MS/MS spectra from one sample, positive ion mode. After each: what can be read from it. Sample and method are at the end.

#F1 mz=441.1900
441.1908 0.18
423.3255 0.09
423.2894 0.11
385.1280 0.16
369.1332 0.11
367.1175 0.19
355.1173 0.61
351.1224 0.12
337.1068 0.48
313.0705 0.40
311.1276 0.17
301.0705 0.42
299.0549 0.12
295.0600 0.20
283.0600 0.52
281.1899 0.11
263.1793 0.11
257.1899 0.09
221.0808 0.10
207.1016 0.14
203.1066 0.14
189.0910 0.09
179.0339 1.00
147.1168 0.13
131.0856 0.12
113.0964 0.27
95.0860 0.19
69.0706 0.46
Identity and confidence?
Ion C25H29O7+, likely [M+H]+ of C25H28O7; structure open. RT = 40.6 min.
Fragment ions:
- 441.1908: precursor
- 385.1280: C21H21O7+ loss of C4H8
- 369.1332: C21H21O6+ loss of C4H8O
- 367.1175: C21H19O6+ loss of C4H10O
- 355.1173: C20H19O6+ loss of C5H10O
- 351.1224: C21H19O5+ loss of C4H10O2
- 337.1068: C20H17O5+ loss of C5H12O2
- 313.0705: C17H13O6+ loss of C8H16O
- 311.1276: C19H19O4+ loss of C6H10O3
- 301.0705: C16H13O6+ loss of C9H16O
- 299.0549: C16H11O6+ loss of C9H18O
- 295.0600: C17H11O5+ loss of C8H18O2
- 283.0600: C16H11O5+ loss of C9H18O2
- 281.1899: C20H25O+ loss of C5H4O6
- 263.1793: C20H23+ loss of C5H6O7
- 257.1899: C18H25O+ loss of C7H4O6
- 221.0808: C12H13O4+
- 207.1016: C12H15O3+
- 203.1066: C13H15O2+
- 189.0910: C12H13O2+
- 179.0339: C9H7O4+
- 147.1168: C11H15+
- 131.0856: C10H11+
- 113.0964: C7H13O+
- 95.0860: C7H11+
- 69.0706: C5H9+

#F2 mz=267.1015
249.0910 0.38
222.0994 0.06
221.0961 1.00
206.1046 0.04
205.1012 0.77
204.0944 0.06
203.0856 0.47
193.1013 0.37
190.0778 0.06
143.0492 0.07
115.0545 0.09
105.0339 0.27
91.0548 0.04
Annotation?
Composition C17H15O3+; not identified further. Likely class: Dihydrofurans. RT = 40.8 min.
Fragment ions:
- 249.0910: C17H13O2+ loss of H2O
- 221.0961: C16H13O+ loss of CH2O2
- 205.1012: C16H13+ loss of CH2O3
- 203.0856: C16H11+ loss of CH2O2 + H2O
- 193.1013: C15H13+ loss of C2H2O3
- 143.0492: C10H7O+ loss of C7H8O2
- 115.0545: C9H7+ loss of C8H8O3
- 105.0339: C7H5O+ loss of C10H10O2
- 91.0548: C7H7+ loss of C10H8O3

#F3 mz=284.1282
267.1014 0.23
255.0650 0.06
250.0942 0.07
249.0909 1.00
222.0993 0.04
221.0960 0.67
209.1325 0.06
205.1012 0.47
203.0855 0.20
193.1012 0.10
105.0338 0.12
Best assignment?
Composition C17H18NO3+; not identified further. RT = 40.4 min.
Fragment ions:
- 267.1014: C17H15O3+ loss of NH3
- 249.0909: C17H13O2+ loss of H2O + NH3
- 221.0960: C16H13O+ loss of CH5NO2
- 209.1325: C16H17+ loss of CHNO3
- 205.1012: C16H13+ loss of CH5NO3
- 203.0855: C16H11+ loss of CH7NO3
- 193.1012: C15H13+ loss of C2H5NO3
- 105.0338: C7H5O+ loss of C10H13NO2

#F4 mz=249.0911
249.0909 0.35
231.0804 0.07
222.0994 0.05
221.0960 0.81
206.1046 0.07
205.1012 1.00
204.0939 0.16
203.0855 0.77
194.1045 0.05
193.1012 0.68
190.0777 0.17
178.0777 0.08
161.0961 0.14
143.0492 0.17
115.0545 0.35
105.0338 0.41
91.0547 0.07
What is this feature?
Composition C17H13O2+; not identified further. RT = 40.4 min.
Fragment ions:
- 249.0909: precursor
- 231.0804: C17H11O+ loss of H2O
- 221.0960: C16H13O+ loss of CO
- 205.1012: C16H13+ loss of CO2
- 204.0939: C16H12+•
- 203.0855: C16H11+ loss of CH2O2
- 193.1012: C15H13+ loss of C2O2
- 190.0777: C15H10+•
- 143.0492: C10H7O+ loss of C7H6O
- 115.0545: C9H7+ loss of C8H6O2
- 105.0338: C7H5O+ loss of C10H8O
- 91.0547: C7H7+ loss of C10H6O2

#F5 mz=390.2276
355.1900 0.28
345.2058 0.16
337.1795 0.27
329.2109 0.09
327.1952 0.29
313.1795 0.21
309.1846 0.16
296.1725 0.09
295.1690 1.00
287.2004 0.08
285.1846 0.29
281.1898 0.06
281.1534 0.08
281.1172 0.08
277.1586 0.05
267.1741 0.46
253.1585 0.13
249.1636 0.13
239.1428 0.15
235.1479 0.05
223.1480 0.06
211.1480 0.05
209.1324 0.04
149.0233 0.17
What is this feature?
Ion C22H32NO5+, likely [M+NH4]+ of C22H28O5; structure open. RT = 40.4 min.
Fragment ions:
- 355.1900: C22H27O4+ loss of H2O + NH3
- 345.2058: C21H29O4+ loss of CH3NO
- 337.1795: C22H25O3+ loss of 2 H2O + NH3
- 329.2109: C21H29O3+ loss of CH3NO2
- 327.1952: C21H27O3+ loss of CH5NO2
- 313.1795: C20H25O3+ loss of C2H7NO2
- 309.1846: C21H25O2+ loss of CH7NO3
- 295.1690: C20H23O2+ loss of C2H9NO3
- 287.2004: C19H27O2+ loss of C3H5NO3
- 285.1846: C19H25O2+ loss of C3H7NO3
- 281.1898: C20H25O+ loss of C2H7NO4
- 281.1534: C19H21O2+ loss of C3H11NO3
- 277.1586: C20H21O+ loss of C2H11NO4
- 267.1741: C19H23O+ loss of C3H9NO4
- 253.1585: C18H21O+ loss of C4H11NO4
- 249.1636: C19H21+ loss of C3H11NO5
- 239.1428: C17H19O+ loss of C5H13NO4
- 223.1480: C17H19+ loss of C5H13NO5
- 211.1480: C16H19+ loss of C6H13NO5
- 209.1324: C16H17+ loss of C6H15NO5
- 149.0233: C8H5O3+

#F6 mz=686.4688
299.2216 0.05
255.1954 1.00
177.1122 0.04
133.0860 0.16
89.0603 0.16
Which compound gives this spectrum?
Ion C33H68NO13+, likely [M+NH4]+ of C33H64O13; structure open. RT = 40.7 min.
Chance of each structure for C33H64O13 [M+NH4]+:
- CC(=O)CCCCCCCCCCC(=O)OCCOCCOCCOCCOCCOCCOCCOCCOCCOCCO (in silico) (0.13)
- none of these (0.87)
Fragment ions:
- 299.2216: C17H31O4+
- 255.1954: C15H27O3+
- 177.1122: C8H17O4+
- 133.0860: C6H13O3+
- 89.0603: C4H9O2+

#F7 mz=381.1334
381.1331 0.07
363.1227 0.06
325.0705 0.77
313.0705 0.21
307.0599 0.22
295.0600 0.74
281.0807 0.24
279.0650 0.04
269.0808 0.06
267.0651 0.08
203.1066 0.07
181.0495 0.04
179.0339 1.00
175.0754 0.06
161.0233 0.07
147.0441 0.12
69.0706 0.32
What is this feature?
Composition C22H21O6+; not identified further. RT = 40.5 min.
Fragment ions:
- 381.1331: precursor
- 363.1227: C22H19O5+ loss of H2O
- 325.0705: C18H13O6+ loss of C4H8
- 313.0705: C17H13O6+ loss of C5H8
- 307.0599: C18H11O5+ loss of C4H10O
- 295.0600: C17H11O5+ loss of C5H10O
- 281.0807: C17H13O4+ loss of C5H8O2
- 279.0650: C17H11O4+ loss of C5H10O2
- 269.0808: C16H13O4+ loss of C6H8O2
- 267.0651: C16H11O4+ loss of C6H10O2
- 203.1066: C13H15O2+ loss of C9H6O4
- 181.0495: C9H9O4+
- 179.0339: C9H7O4+
- 175.0754: C11H11O2+
- 161.0233: C9H5O3+
- 147.0441: C9H7O2+
- 69.0706: C5H9+

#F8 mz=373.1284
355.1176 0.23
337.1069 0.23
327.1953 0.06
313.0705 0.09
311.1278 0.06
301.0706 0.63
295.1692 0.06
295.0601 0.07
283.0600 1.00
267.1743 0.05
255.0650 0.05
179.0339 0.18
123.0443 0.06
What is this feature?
Ion C20H21O7+, likely [M+H]+ of C20H20O7; structure open. RT = 40.4 min.
Fragment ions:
- 355.1176: C20H19O6+ loss of H2O
- 337.1069: C20H17O5+ loss of 2 H2O
- 313.0705: C17H13O6+ loss of C3H8O
- 311.1278: C19H19O4+ loss of CH2O3
- 301.0706: C16H13O6+ loss of C4H8O
- 295.0601: C17H11O5+ loss of C3H10O2
- 283.0600: C16H11O5+ loss of C4H10O2
- 255.0650: C15H11O4+ loss of C5H10O3
- 179.0339: C9H7O4+ loss of C11H14O3
- 123.0443: C7H7O2+

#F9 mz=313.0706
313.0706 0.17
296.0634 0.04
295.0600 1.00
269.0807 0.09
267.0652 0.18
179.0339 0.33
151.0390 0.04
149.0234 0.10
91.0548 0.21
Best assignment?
Composition C17H13O6+; not identified further. RT = 40.7 min.
Fragment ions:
- 313.0706: precursor
- 295.0600: C17H11O5+ loss of H2O
- 269.0807: C16H13O4+ loss of CO2
- 267.0652: C16H11O4+ loss of CH2O2
- 179.0339: C9H7O4+ loss of C8H6O2
- 151.0390: C8H7O3+ loss of C9H6O3
- 149.0234: C8H5O3+ loss of C9H8O3
- 91.0548: C7H7+

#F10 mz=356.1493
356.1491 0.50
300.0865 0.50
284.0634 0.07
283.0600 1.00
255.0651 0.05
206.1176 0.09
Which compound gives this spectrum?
Composition C20H22NO5+; not identified further. RT = 40.4 min.
Fragment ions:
- 356.1491: precursor
- 300.0865: C16H14NO5+ loss of C4H8
- 283.0600: C16H11O5+ loss of C4H11N
- 255.0651: C15H11O4+ loss of C5H11NO
- 206.1176: C12H16NO2+ loss of C8H6O3

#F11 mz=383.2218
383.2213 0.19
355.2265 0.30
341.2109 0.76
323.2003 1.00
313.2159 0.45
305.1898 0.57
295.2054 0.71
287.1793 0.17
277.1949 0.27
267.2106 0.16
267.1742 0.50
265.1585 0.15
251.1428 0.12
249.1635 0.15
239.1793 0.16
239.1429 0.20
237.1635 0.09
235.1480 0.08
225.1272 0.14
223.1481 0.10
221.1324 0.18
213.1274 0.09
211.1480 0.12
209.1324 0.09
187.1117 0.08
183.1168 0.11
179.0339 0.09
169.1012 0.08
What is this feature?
Composition C24H31O4+; not identified further. RT = 40.7 min.
Fragment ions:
- 383.2213: precursor
- 355.2265: C23H31O3+ loss of CO
- 341.2109: C22H29O3+ loss of C2H2O
- 323.2003: C22H27O2+ loss of C2H4O2
- 313.2159: C21H29O2+ loss of C3H2O2
- 305.1898: C22H25O+ loss of C2H6O3
- 295.2054: C21H27O+ loss of C3H4O3
- 287.1793: C22H23+ loss of C2H8O4
- 277.1949: C21H25+ loss of C3H6O4
- 267.2106: C20H27+ loss of C4H4O4
- 267.1742: C19H23O+ loss of C5H8O3
- 265.1585: C19H21O+ loss of C5H10O3
- 251.1428: C18H19O+ loss of C6H12O3
- 249.1635: C19H21+ loss of C5H10O4
- 239.1793: C18H23+ loss of C6H8O4
- 239.1429: C17H19O+ loss of C7H12O3
- 237.1635: C18H21+ loss of C6H10O4
- 235.1480: C18H19+ loss of C6H12O4
- 225.1272: C16H17O+ loss of C8H14O3
- 223.1481: C17H19+ loss of C7H12O4
- 221.1324: C17H17+ loss of C7H14O4
- 213.1274: C15H17O+ loss of C9H14O3
- 211.1480: C16H19+ loss of C8H12O4
- 209.1324: C16H17+ loss of C8H14O4
- 187.1117: C13H15O+ loss of C11H16O3
- 183.1168: C14H15+
- 179.0339: C9H7O4+
- 169.1012: C13H13+

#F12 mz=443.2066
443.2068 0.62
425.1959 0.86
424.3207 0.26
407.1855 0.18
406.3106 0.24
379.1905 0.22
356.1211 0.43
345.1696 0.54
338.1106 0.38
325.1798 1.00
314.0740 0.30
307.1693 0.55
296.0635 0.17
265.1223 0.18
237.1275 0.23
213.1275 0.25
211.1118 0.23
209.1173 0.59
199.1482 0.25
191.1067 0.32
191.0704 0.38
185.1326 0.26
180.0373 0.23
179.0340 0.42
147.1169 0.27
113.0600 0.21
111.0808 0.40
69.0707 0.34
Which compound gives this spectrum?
Composition C25H31O7+; not identified further. RT = 40.8 min.
Fragment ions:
- 443.2068: precursor
- 425.1959: C25H29O6+ loss of H2O
- 407.1855: C25H27O5+ loss of 2 H2O
- 379.1905: C24H27O4+ loss of CH2O2 + H2O
- 345.1696: C20H25O5+ loss of C5H6O2
- 325.1798: C21H25O3+ loss of C4H6O4
- 307.1693: C21H23O2+ loss of C4H8O5
- 265.1223: C18H17O2+ loss of C7H14O5
- 237.1275: C17H17O+
- 213.1275: C15H17O+
- 211.1118: C15H15O+
- 209.1173: C12H17O3+
- 199.1482: C15H19+
- 191.1067: C12H15O2+
- 191.0704: C11H11O3+
- 185.1326: C14H17+
- 179.0340: C9H7O4+
- 147.1169: C11H15+
- 113.0600: C6H9O2+
- 111.0808: C7H11O+
- 69.0707: C5H9+

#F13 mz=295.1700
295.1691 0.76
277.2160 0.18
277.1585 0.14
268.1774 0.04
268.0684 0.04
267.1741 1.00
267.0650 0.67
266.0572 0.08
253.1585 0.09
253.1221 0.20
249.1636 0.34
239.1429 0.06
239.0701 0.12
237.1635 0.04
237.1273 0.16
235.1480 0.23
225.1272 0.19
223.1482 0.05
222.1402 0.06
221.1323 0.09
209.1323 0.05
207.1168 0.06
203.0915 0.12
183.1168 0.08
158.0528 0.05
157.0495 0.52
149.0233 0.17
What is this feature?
Composition C20H23O2+; not identified further. RT = 40.5 min.
Fragment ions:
- 295.1691: precursor
- 277.1585: C20H21O+ loss of H2O
- 267.1741: C19H23O+ loss of CO
- 253.1585: C18H21O+ loss of C2H2O
- 253.1221: C17H17O2+ loss of C3H6
- 249.1636: C19H21+ loss of CH2O2
- 239.1429: C17H19O+ loss of C3H4O
- 237.1635: C18H21+ loss of C2H2O2
- 237.1273: C17H17O+ loss of C3H6O
- 235.1480: C18H19+ loss of C2H4O2
- 225.1272: C16H17O+ loss of C4H6O
- 223.1482: C17H19+ loss of C3H4O2
- 221.1323: C17H17+ loss of C3H6O2
- 209.1323: C16H17+ loss of C4H6O2
- 207.1168: C16H15+ loss of C4H8O2
- 183.1168: C14H15+ loss of C6H8O2

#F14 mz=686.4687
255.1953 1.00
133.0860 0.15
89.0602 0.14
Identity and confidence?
Ion C33H68NO13+, likely [M+NH4]+ of C33H64O13; structure open. RT = 40.5 min.
Chance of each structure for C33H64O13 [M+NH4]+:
- CC(=O)CCCCCCCCCCC(=O)OCCOCCOCCOCCOCCOCCOCCOCCOCCOCCO (in silico) (0.13)
- none of these (0.87)
Fragment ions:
- 255.1953: C15H27O3+
- 133.0860: C6H13O3+
- 89.0602: C4H9O2+

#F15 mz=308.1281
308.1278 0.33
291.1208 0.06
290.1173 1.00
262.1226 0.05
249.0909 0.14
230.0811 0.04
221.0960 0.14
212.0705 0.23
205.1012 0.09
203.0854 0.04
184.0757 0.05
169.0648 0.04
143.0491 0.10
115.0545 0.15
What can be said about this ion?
Ion C19H18NO3+, likely [M+H]+ of C19H17NO3; structure open. RT = 40.7 min.
Fragment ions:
- 308.1278: precursor
- 290.1173: C19H16NO2+ loss of H2O
- 262.1226: C18H16NO+ loss of CH2O2
- 249.0909: C17H13O2+ loss of C2H5NO
- 230.0811: C13H12NO3+ loss of C6H6
- 221.0960: C16H13O+ loss of C3H5NO2
- 212.0705: C13H10NO2+ loss of C6H8O
- 205.1012: C16H13+ loss of C3H5NO3
- 203.0854: C16H11+ loss of C3H7NO3
- 184.0757: C12H10NO+ loss of C7H8O2
- 169.0648: C12H9O+ loss of C7H9NO2
- 143.0491: C10H7O+ loss of C9H11NO2
- 115.0545: C9H7+ loss of C10H11NO3

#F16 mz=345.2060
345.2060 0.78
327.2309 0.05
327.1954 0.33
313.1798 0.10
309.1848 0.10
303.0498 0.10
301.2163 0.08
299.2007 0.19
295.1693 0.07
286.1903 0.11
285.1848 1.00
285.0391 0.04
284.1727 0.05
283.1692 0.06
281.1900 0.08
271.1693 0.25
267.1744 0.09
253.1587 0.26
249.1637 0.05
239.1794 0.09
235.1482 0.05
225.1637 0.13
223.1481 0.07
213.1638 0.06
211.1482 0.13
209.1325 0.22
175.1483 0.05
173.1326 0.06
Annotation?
Composition C21H29O4+; not identified further. RT = 40.5 min.
Fragment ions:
- 345.2060: precursor
- 327.1954: C21H27O3+ loss of H2O
- 313.1798: C20H25O3+ loss of CH4O
- 309.1848: C21H25O2+ loss of 2 H2O
- 301.2163: C20H29O2+ loss of CO2
- 299.2007: C20H27O2+ loss of CH2O2
- 295.1693: C20H23O2+ loss of CH6O2
- 285.1848: C19H25O2+ loss of C2H4O2
- 283.1692: C19H23O2+ loss of C2H6O2
- 281.1900: C20H25O+ loss of CH2O2 + H2O
- 271.1693: C18H23O2+ loss of C3H6O2
- 267.1744: C19H23O+ loss of C2H6O3
- 253.1587: C18H21O+ loss of C3H8O3
- 249.1637: C19H21+ loss of C2H8O4
- 239.1794: C18H23+ loss of C3H6O4
- 235.1482: C18H19+ loss of C3H10O4
- 225.1637: C17H21+ loss of C4H8O4
- 223.1481: C17H19+ loss of C4H10O4
- 213.1638: C16H21+ loss of C5H8O4
- 211.1482: C16H19+ loss of C5H10O4
- 209.1325: C16H17+ loss of C5H12O4
- 175.1483: C13H19+ loss of C8H10O4
- 173.1326: C13H17+ loss of C8H12O4

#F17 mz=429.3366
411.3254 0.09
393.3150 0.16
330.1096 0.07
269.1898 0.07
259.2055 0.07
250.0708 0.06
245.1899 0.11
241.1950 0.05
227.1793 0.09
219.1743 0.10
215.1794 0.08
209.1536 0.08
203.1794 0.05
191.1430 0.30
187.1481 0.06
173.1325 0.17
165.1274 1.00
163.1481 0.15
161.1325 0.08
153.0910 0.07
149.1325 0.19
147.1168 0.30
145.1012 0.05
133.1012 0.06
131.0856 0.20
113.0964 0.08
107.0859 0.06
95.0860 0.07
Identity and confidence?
Composition C28H45O3+; not identified further. RT = 40.6 min.
Fragment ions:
- 411.3254: C28H43O2+ loss of H2O
- 393.3150: C28H41O+ loss of 2 H2O
- 269.1898: C19H25O+ loss of C9H20O2
- 259.2055: C18H27O+ loss of C10H18O2
- 245.1899: C17H25O+ loss of C11H20O2
- 241.1950: C18H25+ loss of C10H20O3
- 227.1793: C17H23+
- 219.1743: C15H23O+
- 215.1794: C16H23+
- 209.1536: C13H21O2+
- 203.1794: C15H23+
- 191.1430: C13H19O+
- 187.1481: C14H19+
- 173.1325: C13H17+
- 165.1274: C11H17O+
- 163.1481: C12H19+
- 161.1325: C12H17+
- 153.0910: C9H13O2+
- 149.1325: C11H17+
- 147.1168: C11H15+
- 145.1012: C11H13+
- 133.1012: C10H13+
- 131.0856: C10H11+
- 113.0964: C7H13O+
- 107.0859: C8H11+
- 95.0860: C7H11+

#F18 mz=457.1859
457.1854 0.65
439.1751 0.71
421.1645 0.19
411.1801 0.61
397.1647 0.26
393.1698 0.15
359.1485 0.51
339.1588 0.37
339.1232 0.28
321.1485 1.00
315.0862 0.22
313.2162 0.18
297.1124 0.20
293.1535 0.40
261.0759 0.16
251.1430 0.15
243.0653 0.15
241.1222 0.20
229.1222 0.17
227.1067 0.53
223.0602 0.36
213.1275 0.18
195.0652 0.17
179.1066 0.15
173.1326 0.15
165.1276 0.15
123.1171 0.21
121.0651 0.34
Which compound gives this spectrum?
Composition C25H29O8+; not identified further. RT = 40.4 min.
Fragment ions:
- 457.1854: precursor
- 439.1751: C25H27O7+ loss of H2O
- 421.1645: C25H25O6+ loss of 2 H2O
- 411.1801: C24H27O6+ loss of CH2O2
- 397.1647: C23H25O6+ loss of C2H4O2
- 393.1698: C24H25O5+ loss of CH2O2 + H2O
- 359.1485: C20H23O6+ loss of C5H6O2
- 339.1588: C21H23O4+ loss of C4H6O4
- 339.1232: C20H19O5+ loss of C5H10O3
- 321.1485: C21H21O3+ loss of C4H8O5
- 315.0862: C17H15O6+ loss of C8H14O2
- 297.1124: C18H17O4+ loss of C7H12O4
- 293.1535: C20H21O2+ loss of C5H8O6
- 261.0759: C14H13O5+ loss of C11H16O3
- 251.1430: C18H19O+
- 243.0653: C14H11O4+
- 241.1222: C16H17O2+
- 229.1222: C15H17O2+
- 227.1067: C15H15O2+
- 223.0602: C11H11O5+
- 213.1275: C15H17O+
- 195.0652: C10H11O4+
- 179.1066: C11H15O2+
- 173.1326: C13H17+
- 165.1276: C11H17O+
- 123.1171: C9H15+
- 121.0651: C8H9O+

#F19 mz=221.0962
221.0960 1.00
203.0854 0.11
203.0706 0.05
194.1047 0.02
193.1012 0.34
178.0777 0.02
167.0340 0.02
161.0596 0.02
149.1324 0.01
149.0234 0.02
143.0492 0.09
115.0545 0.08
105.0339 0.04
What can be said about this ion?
Composition C16H13O+; not identified further. RT = 40.4 min.
Fragment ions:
- 221.0960: precursor
- 203.0854: C16H11+ loss of H2O
- 193.1012: C15H13+ loss of CO
- 143.0492: C10H7O+ loss of C6H6
- 115.0545: C9H7+ loss of C7H6O
- 105.0339: C7H5O+ loss of C9H8

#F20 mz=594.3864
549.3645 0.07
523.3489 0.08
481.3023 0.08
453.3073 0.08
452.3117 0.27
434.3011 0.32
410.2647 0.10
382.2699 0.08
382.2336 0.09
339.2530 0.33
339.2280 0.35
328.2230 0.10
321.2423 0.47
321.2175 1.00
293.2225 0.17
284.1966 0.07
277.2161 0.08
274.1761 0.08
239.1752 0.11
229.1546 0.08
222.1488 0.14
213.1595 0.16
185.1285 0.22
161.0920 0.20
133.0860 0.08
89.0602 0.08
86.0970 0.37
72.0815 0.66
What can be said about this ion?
Ion C30H52N5O7+, likely [M+H]+ of C30H51N5O7; structure open. RT = 40.4 min.
Chance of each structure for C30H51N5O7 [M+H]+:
- CCCCCC=CCC1CC(=O)NCC(=O)NC(C(C)C)C(=O)NC(CC(C)C)C(=O)NC(C)C(=O)NC(C)C(=O)O1 (in silico) (0.12)
- none of these (0.88)
Fragment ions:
- 549.3645: C29H49N4O6+ loss of CH3NO
- 523.3489: C27H47N4O6+ loss of C3H5NO
- 481.3023: C24H41N4O6+ loss of C6H11NO
- 453.3073: C23H41N4O5+ loss of C7H11NO2
- 452.3117: C24H42N3O5+ loss of C6H10N2O2
- 434.3011: C24H40N3O4+ loss of C6H12N2O3
- 410.2647: C21H36N3O5+ loss of C9H16N2O2
- 382.2699: C20H36N3O4+
- 382.2336: C19H32N3O5+
- 339.2530: C20H35O4+
- 339.2280: C18H31N2O4+
- 328.2230: C16H30N3O4+
- 321.2423: C20H33O3+
- 321.2175: C18H29N2O3+
- 293.2225: C17H29N2O2+
- 284.1966: C14H26N3O3+
- 277.2161: C18H29O2+
- 274.1761: C12H24N3O4+
- 239.1752: C13H23N2O2+
- 229.1546: C11H21N2O3+
- 222.1488: C13H20NO2+
- 213.1595: C11H21N2O2+
- 185.1285: C9H17N2O2+
- 161.0920: C6H13N2O3+
- 86.0970: C5H12N+
- 72.0815: C4H10N+

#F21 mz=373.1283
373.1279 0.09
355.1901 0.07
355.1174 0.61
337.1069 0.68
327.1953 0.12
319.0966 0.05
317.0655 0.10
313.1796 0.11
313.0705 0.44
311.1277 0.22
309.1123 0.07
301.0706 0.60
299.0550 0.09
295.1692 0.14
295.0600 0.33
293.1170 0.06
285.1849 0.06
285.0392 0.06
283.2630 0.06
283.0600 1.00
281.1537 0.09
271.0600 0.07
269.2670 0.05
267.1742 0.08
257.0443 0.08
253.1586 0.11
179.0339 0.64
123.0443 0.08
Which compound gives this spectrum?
Ion C20H21O7+, likely [M+H]+ of C20H20O7; structure open. RT = 40.7 min.
Fragment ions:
- 373.1279: precursor
- 355.1174: C20H19O6+ loss of H2O
- 337.1069: C20H17O5+ loss of 2 H2O
- 319.0966: C20H15O4+ loss of 3 H2O
- 317.0655: C16H13O7+ loss of C4H8
- 313.0705: C17H13O6+ loss of C3H8O
- 311.1277: C19H19O4+ loss of CH2O3
- 309.1123: C19H17O4+ loss of CH2O2 + H2O
- 301.0706: C16H13O6+ loss of C4H8O
- 299.0550: C16H11O6+ loss of C4H10O
- 295.0600: C17H11O5+ loss of C3H10O2
- 293.1170: C19H17O3+ loss of CH4O4
- 285.0392: C15H9O6+ loss of C5H12O
- 283.0600: C16H11O5+ loss of C4H10O2
- 271.0600: C15H11O5+ loss of C5H10O2
- 257.0443: C14H9O5+ loss of C6H12O2
- 179.0339: C9H7O4+ loss of C11H14O3
- 123.0443: C7H7O2+

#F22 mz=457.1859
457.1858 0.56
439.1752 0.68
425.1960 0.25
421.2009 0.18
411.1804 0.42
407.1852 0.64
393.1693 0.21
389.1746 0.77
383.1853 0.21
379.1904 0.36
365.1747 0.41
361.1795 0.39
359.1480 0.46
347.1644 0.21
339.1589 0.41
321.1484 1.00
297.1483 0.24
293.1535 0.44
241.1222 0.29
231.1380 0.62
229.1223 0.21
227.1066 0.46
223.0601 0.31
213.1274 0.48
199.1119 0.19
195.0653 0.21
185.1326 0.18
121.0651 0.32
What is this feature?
Composition C25H29O8+; not identified further. RT = 40.7 min.
Fragment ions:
- 457.1858: precursor
- 439.1752: C25H27O7+ loss of H2O
- 411.1804: C24H27O6+ loss of CH2O2
- 393.1693: C24H25O5+ loss of CH2O2 + H2O
- 383.1853: C23H27O5+ loss of C2H2O3
- 379.1904: C24H27O4+ loss of CH2O4
- 365.1747: C23H25O4+ loss of C2H4O4
- 361.1795: C24H25O3+ loss of CH4O5
- 347.1644: C23H23O3+ loss of C2H6O5
- 339.1589: C21H23O4+ loss of C4H6O4
- 321.1484: C21H21O3+ loss of C4H8O5
- 297.1483: C19H21O3+ loss of C6H8O5
- 293.1535: C20H21O2+ loss of C5H8O6
- 241.1222: C16H17O2+
- 231.1380: C15H19O2+
- 229.1223: C15H17O2+
- 227.1066: C15H15O2+
- 223.0601: C11H11O5+
- 213.1274: C15H17O+
- 199.1119: C14H15O+
- 195.0653: C10H11O4+
- 185.1326: C14H17+
- 121.0651: C8H9O+

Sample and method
Source: Aspergillus nidulans
Instrument: Q Exactive
Preparation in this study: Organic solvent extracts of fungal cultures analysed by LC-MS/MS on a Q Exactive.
Sample metadata: strain: FGSC A4; extract: organic solvent extract; genotype: wild type
Study: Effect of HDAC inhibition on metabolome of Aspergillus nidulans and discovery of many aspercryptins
